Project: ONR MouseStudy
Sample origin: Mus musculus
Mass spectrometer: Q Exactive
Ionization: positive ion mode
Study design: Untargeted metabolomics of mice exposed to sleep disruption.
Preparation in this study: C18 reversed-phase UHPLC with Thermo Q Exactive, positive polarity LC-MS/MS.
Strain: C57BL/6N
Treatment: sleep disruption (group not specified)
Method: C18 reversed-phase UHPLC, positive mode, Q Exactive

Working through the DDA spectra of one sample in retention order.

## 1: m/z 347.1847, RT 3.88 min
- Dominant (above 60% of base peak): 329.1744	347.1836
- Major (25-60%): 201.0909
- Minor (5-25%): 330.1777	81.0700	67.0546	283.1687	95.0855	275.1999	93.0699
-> The ion is C20H27O5+. Estimated probability 1.00.
Peak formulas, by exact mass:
- 67.0546 C5H7+
- 81.0700 C6H9+
- 93.0699 C7H9+
- 95.0855 C7H11+
- 201.0909 C13H13O2+
- 275.1999 C18H27O2+ loss of C2O3
- 283.1687 C19H23O2+ loss of CH2O2 + H2O
- 329.1744 C20H25O4+ loss of H2O
- 347.1836 C20H27O5+ precursor

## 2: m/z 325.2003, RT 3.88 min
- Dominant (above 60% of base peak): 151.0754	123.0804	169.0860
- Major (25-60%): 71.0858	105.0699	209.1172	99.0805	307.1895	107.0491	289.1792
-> The ion is C18H29O5+. Estimated probability 1.00.
Peak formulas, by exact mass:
- 71.0858 C5H11+
- 99.0805 C6H11O+
- 105.0699 C8H9+
- 107.0491 C7H7O+
- 123.0804 C8H11O+
- 151.0754 C9H11O2+
- 169.0860 C9H13O3+
- 209.1172 C12H17O3+
- 289.1792 C18H25O3+ loss of 2 H2O
- 307.1895 C18H27O4+ loss of H2O

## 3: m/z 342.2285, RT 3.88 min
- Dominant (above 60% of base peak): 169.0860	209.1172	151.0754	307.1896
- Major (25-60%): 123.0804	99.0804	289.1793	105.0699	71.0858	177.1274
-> C18H32NO5+; most likely C18H28O5 as [M+NH4]+. No structure assigned. Estimated probability 0.98.
Peak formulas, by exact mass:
- 71.0858 C5H11+
- 99.0804 C6H11O+
- 105.0699 C8H9+
- 123.0804 C8H11O+
- 151.0754 C9H11O2+
- 169.0860 C9H13O3+
- 177.1274 C12H17O+
- 209.1172 C12H17O3+
- 289.1793 C18H25O3+ loss of 2 H2O + NH3
- 307.1896 C18H27O4+ loss of H2O + NH3

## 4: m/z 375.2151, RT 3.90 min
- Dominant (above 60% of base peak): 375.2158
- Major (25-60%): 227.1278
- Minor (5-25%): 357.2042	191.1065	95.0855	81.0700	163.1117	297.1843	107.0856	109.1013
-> The ion is C22H31O5+. Estimated probability 1.00.
Peak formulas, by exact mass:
- 81.0700 C6H9+
- 95.0855 C7H11+
- 107.0856 C8H11+
- 109.1013 C8H13+
- 163.1117 C11H15O+
- 191.1065 C12H15O2+
- 227.1278 C12H19O4+
- 297.1843 C20H25O2+ loss of C2H6O3
- 357.2042 C22H29O4+ loss of H2O
- 375.2158 C22H31O5+ precursor

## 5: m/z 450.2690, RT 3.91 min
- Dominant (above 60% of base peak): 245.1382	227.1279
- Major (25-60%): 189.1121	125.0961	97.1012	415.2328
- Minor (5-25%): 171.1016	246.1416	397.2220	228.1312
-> Best ion formula, uncertain: C21H40NO9+.
Peak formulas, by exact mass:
- 97.1012 C7H13+
- 125.0961 C8H13O+
- 171.1016 C9H15O3+
- 189.1121 C9H17O4+
- 227.1279 C12H19O4+
- 245.1382 C12H21O5+
- 397.2220 C21H33O7+ loss of 2 H2O + NH3
- 415.2328 C21H35O8+ loss of H2O + NH3

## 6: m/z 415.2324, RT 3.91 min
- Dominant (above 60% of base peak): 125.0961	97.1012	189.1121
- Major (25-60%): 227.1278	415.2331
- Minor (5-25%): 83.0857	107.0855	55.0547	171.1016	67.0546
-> The ion is C21H35O8+. Estimated probability 0.94.
Peak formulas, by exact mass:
- 55.0547 C4H7+
- 67.0546 C5H7+
- 83.0857 C6H11+
- 97.1012 C7H13+
- 107.0855 C8H11+
- 125.0961 C8H13O+
- 171.1016 C9H15O3+
- 189.1121 C9H17O4+
- 227.1278 C12H19O4+
- 415.2331 C21H35O8+ precursor

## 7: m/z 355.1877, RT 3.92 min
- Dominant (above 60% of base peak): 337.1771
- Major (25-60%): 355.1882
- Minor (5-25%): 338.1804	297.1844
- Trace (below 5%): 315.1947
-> The ion is C20H28NaO4+. Estimated probability 0.99.
Peak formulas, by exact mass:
- 337.1771 C20H26NaO3+ loss of H2O
- 355.1882 C20H28NaO4+ precursor

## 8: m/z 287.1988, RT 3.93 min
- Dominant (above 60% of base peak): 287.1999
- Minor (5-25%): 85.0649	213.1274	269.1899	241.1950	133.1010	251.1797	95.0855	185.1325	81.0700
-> The ion is C19H27O2+. Possibly formed in the source. Estimated probability 1.00.
Peak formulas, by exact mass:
- 81.0700 C6H9+
- 85.0649 C5H9O+
- 95.0855 C7H11+
- 133.1010 C10H13+
- 185.1325 C14H17+
- 213.1274 C15H17O+ loss of C4H10O
- 241.1950 C18H25+ loss of CH2O2
- 251.1797 C19H23+ loss of 2 H2O
- 269.1899 C19H25O+ loss of H2O
- 287.1999 C19H27O2+ precursor

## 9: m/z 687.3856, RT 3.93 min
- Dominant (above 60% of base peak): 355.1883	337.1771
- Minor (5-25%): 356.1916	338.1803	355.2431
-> The ion is C40H56NaO8+. Estimated probability 0.96.
Peak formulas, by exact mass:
- 337.1771 C20H26NaO3+

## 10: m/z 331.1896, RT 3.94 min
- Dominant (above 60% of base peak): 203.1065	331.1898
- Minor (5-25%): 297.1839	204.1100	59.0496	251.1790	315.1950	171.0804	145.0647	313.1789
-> The ion is C20H27O4+. Estimated probability 1.00.
Peak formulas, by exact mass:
- 59.0496 C3H7O+
- 145.0647 C10H9O+
- 171.0804 C12H11O+
- 203.1065 C13H15O2+
- 251.1790 C19H23+ loss of CH4O4
- 313.1789 C20H25O3+ loss of H2O
- 331.1898 C20H27O4+ precursor

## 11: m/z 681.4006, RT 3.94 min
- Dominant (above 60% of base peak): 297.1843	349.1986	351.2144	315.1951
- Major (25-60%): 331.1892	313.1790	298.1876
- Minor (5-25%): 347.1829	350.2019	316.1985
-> Not annotated.

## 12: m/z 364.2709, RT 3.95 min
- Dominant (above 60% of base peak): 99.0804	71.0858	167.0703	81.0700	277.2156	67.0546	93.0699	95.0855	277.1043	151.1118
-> C18H38NO6+; most likely C18H34O6 as [M+NH4]+. No structure assigned. Estimated probability 0.92.
Peak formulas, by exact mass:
- 67.0546 C5H7+
- 71.0858 C5H11+
- 81.0700 C6H9+
- 93.0699 C7H9+
- 95.0855 C7H11+
- 99.0804 C6H11O+
- 151.1118 C10H15O+
- 167.0703 C9H11O3+

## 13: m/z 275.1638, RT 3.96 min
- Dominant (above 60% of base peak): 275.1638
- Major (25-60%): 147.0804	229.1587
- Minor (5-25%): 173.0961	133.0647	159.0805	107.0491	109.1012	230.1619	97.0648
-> Level 3: related to the [M+H-H2O]+ ion of 7-hydroxy-1,4a-dimethyl-9-oxo-7-propan-2-yl-2,3,4,4b,5,6,10,10a-octahydrophenanthrene-1-carboxylic acid, CC(C)C1(O)C=C2C(=O)CC3C(C)(C(=O)O)CCCC3(C)C2CC1, with -C3H6 (-42.0470 Da). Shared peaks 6, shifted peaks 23. Ion formula C17H23O3+. The formula is firmer than the structure.
Peak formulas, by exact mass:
- 97.0648 C6H9O+
- 107.0491 C7H7O+
- 109.1012 C8H13+
- 133.0647 C9H9O+
- 147.0804 C10H11O+
- 159.0805 C11H11O+
- 173.0961 C12H13O+
- 229.1587 C16H21O+ loss of CH2O2
- 275.1638 C17H23O3+ precursor

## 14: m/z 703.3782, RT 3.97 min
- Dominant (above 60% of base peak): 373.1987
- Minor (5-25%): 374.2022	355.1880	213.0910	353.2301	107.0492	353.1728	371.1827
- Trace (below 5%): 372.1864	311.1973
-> No confident match or formula.

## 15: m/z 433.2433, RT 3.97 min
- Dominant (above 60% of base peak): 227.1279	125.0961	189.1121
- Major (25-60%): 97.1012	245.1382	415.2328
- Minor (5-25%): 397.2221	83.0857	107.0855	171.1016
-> Best ion formula, uncertain: C21H37O9+.
Peak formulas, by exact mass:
- 83.0857 C6H11+
- 97.1012 C7H13+
- 107.0855 C8H11+
- 125.0961 C8H13O+
- 171.1016 C9H15O3+
- 189.1121 C9H17O4+
- 227.1279 C12H19O4+
- 245.1382 C12H21O5+
- 397.2221 C21H33O7+ loss of 2 H2O
- 415.2328 C21H35O8+ loss of H2O

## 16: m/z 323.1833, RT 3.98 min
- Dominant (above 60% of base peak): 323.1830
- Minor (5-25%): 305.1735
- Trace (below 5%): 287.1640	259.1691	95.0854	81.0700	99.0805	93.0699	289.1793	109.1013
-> Best ion formula, uncertain: C18H27O5+. Estimated probability 0.83.
Peak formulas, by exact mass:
- 81.0700 C6H9+
- 93.0699 C7H9+
- 95.0854 C7H11+
- 99.0805 C6H11O+
- 109.1013 C8H13+
- 259.1691 C17H23O2+ loss of CH2O2 + H2O
- 287.1640 C18H23O3+ loss of 2 H2O
- 305.1735 C18H25O4+ loss of H2O
- 323.1830 C18H27O5+ precursor

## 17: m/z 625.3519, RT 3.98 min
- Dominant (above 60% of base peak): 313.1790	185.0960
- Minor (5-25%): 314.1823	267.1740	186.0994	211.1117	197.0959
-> The ion is C40H49O6+. Estimated probability 0.97.
Peak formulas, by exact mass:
- 185.0960 C13H13O+
- 197.0959 C14H13O+
- 211.1117 C15H15O+
- 267.1740 C19H23O+
- 313.1790 C20H25O3+

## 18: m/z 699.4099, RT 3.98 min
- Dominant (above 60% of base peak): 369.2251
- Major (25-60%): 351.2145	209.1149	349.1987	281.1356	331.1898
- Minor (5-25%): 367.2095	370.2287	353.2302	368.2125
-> Not annotated.

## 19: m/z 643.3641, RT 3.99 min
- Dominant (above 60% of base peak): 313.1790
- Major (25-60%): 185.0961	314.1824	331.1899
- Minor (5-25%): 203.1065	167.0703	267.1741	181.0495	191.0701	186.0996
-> No confident match or formula.

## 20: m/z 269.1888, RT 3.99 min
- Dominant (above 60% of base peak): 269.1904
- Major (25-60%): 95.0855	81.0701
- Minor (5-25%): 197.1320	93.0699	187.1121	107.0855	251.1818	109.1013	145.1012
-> The ion is C19H25O+. Estimated probability 1.00.
Peak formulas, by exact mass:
- 81.0701 C6H9+
- 93.0699 C7H9+
- 95.0855 C7H11+
- 107.0855 C8H11+
- 109.1013 C8H13+
- 145.1012 C11H13+
- 187.1121 C13H15O+ loss of C6H10
- 197.1320 C15H17+ loss of C4H8O
- 269.1904 C19H25O+ precursor

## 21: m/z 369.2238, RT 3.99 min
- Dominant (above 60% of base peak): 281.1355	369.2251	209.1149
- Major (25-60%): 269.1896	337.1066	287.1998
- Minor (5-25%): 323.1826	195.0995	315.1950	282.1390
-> C18H34NaO6+; most likely C18H34O6 as [M+Na]+. No structure assigned. Estimated probability 0.98.
Peak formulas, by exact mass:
- 195.0995 C9H16NaO3+
- 209.1149 C10H18NaO3+
- 281.1355 C13H22NaO5+ loss of C5H12O
- 323.1826 C16H28NaO5+ loss of C2H6O
- 369.2251 C18H34NaO6+ precursor

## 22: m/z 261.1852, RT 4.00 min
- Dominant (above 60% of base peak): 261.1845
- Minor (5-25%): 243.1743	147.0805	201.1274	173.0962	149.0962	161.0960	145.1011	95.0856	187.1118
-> The ion is C17H25O2+. Estimated probability 0.99.
Peak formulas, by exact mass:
- 95.0856 C7H11+
- 145.1011 C11H13+
- 147.0805 C10H11O+
- 149.0962 C10H13O+
- 161.0960 C11H13O+
- 173.0962 C12H13O+ loss of C5H12O
- 187.1118 C13H15O+ loss of C4H10O
- 201.1274 C14H17O+ loss of C3H8O
- 243.1743 C17H23O+ loss of H2O
- 261.1845 C17H25O2+ precursor

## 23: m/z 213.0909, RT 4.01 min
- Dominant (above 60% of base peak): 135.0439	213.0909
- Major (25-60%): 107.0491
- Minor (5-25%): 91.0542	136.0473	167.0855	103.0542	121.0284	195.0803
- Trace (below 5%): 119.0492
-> The ion is C14H13O2+. Estimated probability 1.00.
Peak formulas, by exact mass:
- 91.0542 C7H7+
- 103.0542 C8H7+
- 107.0491 C7H7O+
- 121.0284 C7H5O2+ loss of C7H8
- 135.0439 C8H7O2+ loss of C6H6
- 167.0855 C13H11+ loss of CH2O2
- 195.0803 C14H11O+ loss of H2O
- 213.0909 C14H13O2+ precursor

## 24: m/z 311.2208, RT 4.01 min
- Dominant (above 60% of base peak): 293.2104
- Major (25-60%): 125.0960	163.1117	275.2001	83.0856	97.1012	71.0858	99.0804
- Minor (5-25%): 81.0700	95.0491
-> The ion is C18H31O4+. Estimated probability 1.00.
Peak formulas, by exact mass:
- 71.0858 C5H11+
- 81.0700 C6H9+
- 83.0856 C6H11+
- 95.0491 C6H7O+
- 97.1012 C7H13+
- 99.0804 C6H11O+
- 125.0960 C8H13O+
- 163.1117 C11H15O+
- 275.2001 C18H27O2+ loss of 2 H2O
- 293.2104 C18H29O3+ loss of H2O

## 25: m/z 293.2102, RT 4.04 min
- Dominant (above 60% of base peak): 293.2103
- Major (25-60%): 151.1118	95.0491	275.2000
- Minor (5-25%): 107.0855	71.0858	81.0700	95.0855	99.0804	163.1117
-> The ion is C18H29O3+. Estimated probability 1.00.
Peak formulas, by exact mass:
- 71.0858 C5H11+
- 81.0700 C6H9+
- 95.0491 C6H7O+
- 95.0855 C7H11+
- 99.0804 C6H11O+
- 107.0855 C8H11+
- 151.1118 C10H15O+
- 163.1117 C11H15O+
- 275.2000 C18H27O2+ loss of H2O
- 293.2103 C18H29O3+ precursor

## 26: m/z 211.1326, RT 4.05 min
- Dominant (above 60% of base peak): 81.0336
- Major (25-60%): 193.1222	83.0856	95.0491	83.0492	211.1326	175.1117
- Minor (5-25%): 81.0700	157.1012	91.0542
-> The ion is C12H19O3+. Estimated probability 1.00.
Peak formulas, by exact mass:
- 81.0336 C5H5O+
- 81.0700 C6H9+
- 83.0492 C5H7O+
- 83.0856 C6H11+
- 91.0542 C7H7+
- 95.0491 C6H7O+
- 157.1012 C12H13+ loss of 3 H2O
- 175.1117 C12H15O+ loss of 2 H2O
- 193.1222 C12H17O2+ loss of H2O
- 211.1326 C12H19O3+ precursor

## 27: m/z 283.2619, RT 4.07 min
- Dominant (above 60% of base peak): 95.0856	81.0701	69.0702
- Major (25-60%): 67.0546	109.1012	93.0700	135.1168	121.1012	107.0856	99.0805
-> The ion is C18H35O2+. Estimated probability 0.97.
Peak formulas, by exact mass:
- 67.0546 C5H7+
- 69.0702 C5H9+
- 81.0701 C6H9+
- 93.0700 C7H9+
- 95.0856 C7H11+
- 99.0805 C6H11O+
- 107.0856 C8H11+
- 109.1012 C8H13+
- 121.1012 C9H13+
- 135.1168 C10H15+

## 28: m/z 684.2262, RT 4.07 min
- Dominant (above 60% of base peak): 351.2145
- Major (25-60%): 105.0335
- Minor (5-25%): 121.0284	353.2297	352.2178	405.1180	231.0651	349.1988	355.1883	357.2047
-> No annotation.

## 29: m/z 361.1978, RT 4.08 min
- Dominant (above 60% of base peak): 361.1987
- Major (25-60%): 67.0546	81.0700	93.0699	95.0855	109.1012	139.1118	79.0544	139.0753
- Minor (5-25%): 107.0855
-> The ion is C19H30NaO5+. This ion alone may not settle the call. Estimated probability 0.92.
Peak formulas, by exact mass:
- 67.0546 C5H7+
- 79.0544 C6H7+
- 81.0700 C6H9+
- 93.0699 C7H9+
- 95.0855 C7H11+
- 107.0855 C8H11+
- 109.1012 C8H13+
- 139.0753 C8H11O2+
- 139.1118 C9H15O+
- 361.1987 C19H30NaO5+ precursor

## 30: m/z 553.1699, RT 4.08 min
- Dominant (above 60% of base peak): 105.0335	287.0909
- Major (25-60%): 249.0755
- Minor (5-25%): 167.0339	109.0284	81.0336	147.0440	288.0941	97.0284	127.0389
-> The ion is C29H29O11+. Estimated probability 1.00.
Peak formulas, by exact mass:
- 81.0336 C5H5O+
- 97.0284 C5H5O2+
- 105.0335 C7H5O+
- 109.0284 C6H5O2+
- 127.0389 C6H7O3+
- 147.0440 C9H7O2+
- 167.0339 C8H7O4+
- 249.0755 C13H13O5+
- 287.0909 C16H15O5+

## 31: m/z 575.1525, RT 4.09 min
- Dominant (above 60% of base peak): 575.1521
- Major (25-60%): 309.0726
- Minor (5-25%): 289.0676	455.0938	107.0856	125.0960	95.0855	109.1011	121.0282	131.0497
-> C29H28NaO11+; most likely C29H28O11 as [M+Na]+. No structure assigned. This ion alone may not settle the call. Estimated probability 0.92.
Peak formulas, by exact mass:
- 95.0855 C7H11+
- 107.0856 C8H11+
- 109.1011 C8H13+
- 121.0282 C7H5O2+
- 125.0960 C8H13O+
- 131.0497 C9H7O+
- 289.0676 C13H14NaO6+
- 309.0726 C16H14NaO5+
- 455.0938 C21H20NaO10+
- 575.1521 C29H28NaO11+ precursor

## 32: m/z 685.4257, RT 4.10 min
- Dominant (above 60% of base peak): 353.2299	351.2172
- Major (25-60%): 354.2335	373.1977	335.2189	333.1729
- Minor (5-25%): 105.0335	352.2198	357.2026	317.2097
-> No confident match or formula.

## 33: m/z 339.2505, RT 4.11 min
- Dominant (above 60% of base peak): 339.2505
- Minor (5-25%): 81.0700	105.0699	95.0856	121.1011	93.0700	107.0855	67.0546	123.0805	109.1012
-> The ion is C20H35O4+. Estimated probability 1.00.
Peak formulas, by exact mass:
- 67.0546 C5H7+
- 81.0700 C6H9+
- 93.0700 C7H9+
- 95.0856 C7H11+
- 105.0699 C8H9+
- 107.0855 C8H11+
- 109.1012 C8H13+
- 121.1011 C9H13+
- 123.0805 C8H11O+
- 339.2505 C20H35O4+ precursor

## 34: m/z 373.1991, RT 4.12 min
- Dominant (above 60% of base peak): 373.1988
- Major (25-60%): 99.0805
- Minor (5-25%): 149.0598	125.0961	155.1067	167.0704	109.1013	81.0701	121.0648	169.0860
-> C20H30NaO5+; most likely C20H30O5 as [M+Na]+. No structure assigned. Estimated probability 0.92.
Peak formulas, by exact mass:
- 81.0701 C6H9+
- 99.0805 C6H11O+
- 109.1013 C8H13+
- 121.0648 C8H9O+
- 125.0961 C8H13O+
- 149.0598 C9H9O2+
- 155.1067 C9H15O2+
- 167.0704 C9H11O3+
- 169.0860 C9H13O3+
- 373.1988 C20H30NaO5+ precursor

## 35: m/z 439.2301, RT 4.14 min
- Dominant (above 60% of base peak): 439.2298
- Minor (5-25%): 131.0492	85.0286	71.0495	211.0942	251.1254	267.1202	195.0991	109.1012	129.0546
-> C21H36NaO8+; most likely C21H36O8 as [M+Na]+. No structure assigned. Estimated probability 0.97.
Peak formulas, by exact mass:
- 71.0495 C4H7O+
- 85.0286 C4H5O2+
- 109.1012 C8H13+
- 129.0546 C6H9O3+
- 131.0492 C9H7O+
- 195.0991 C9H16NaO3+
- 211.0942 C9H16NaO4+
- 251.1254 C12H20NaO4+
- 267.1202 C12H20NaO5+
- 439.2298 C21H36NaO8+ precursor

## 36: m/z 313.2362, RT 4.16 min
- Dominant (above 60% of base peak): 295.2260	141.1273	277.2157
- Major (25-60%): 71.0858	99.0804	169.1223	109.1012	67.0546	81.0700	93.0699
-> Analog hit: FA 18:2;O | [M+H]+ | delta +15.9949 | +O. (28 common, 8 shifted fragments) So [M+H]+ of C18H32O4. The link is tentative.
Peak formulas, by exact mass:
- 67.0546 C5H7+
- 71.0858 C5H11+
- 81.0700 C6H9+
- 93.0699 C7H9+
- 99.0804 C6H11O+
- 109.1012 C8H13+
- 169.1223 C10H17O2+
- 277.2157 C18H29O2+ loss of 2 H2O
- 295.2260 C18H31O3+ loss of H2O

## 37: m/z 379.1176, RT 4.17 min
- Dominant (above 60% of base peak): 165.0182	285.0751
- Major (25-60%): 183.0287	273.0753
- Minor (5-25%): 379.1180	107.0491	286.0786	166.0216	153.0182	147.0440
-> C22H19O6+; most likely C22H18O6 as [M+H]+. No structure assigned. Class: Diarylheptanoids. Estimated probability 1.00.
Ranked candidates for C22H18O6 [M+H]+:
- 10% Phelligrin A, O=C1CC(c2ccc(O)cc2)Oc2cc(O)c(Cc3ccccc3O)c(O)c21
- 4% O=C1CC(c2ccc(O)cc2)Oc2c(Cc3ccccc3O)c(O)cc(O)c21 (in silico)
- 86% none of these
Peak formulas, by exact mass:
- 107.0491 C7H7O+
- 147.0440 C9H7O2+
- 153.0182 C7H5O4+
- 165.0182 C8H5O4+
- 183.0287 C8H7O5+
- 273.0753 C15H13O5+
- 285.0751 C16H13O5+ loss of C6H6O
- 379.1180 C22H19O6+ precursor

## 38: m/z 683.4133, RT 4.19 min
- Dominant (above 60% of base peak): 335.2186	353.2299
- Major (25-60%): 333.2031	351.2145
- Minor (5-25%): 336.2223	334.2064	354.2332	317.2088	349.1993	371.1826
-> Unknown.
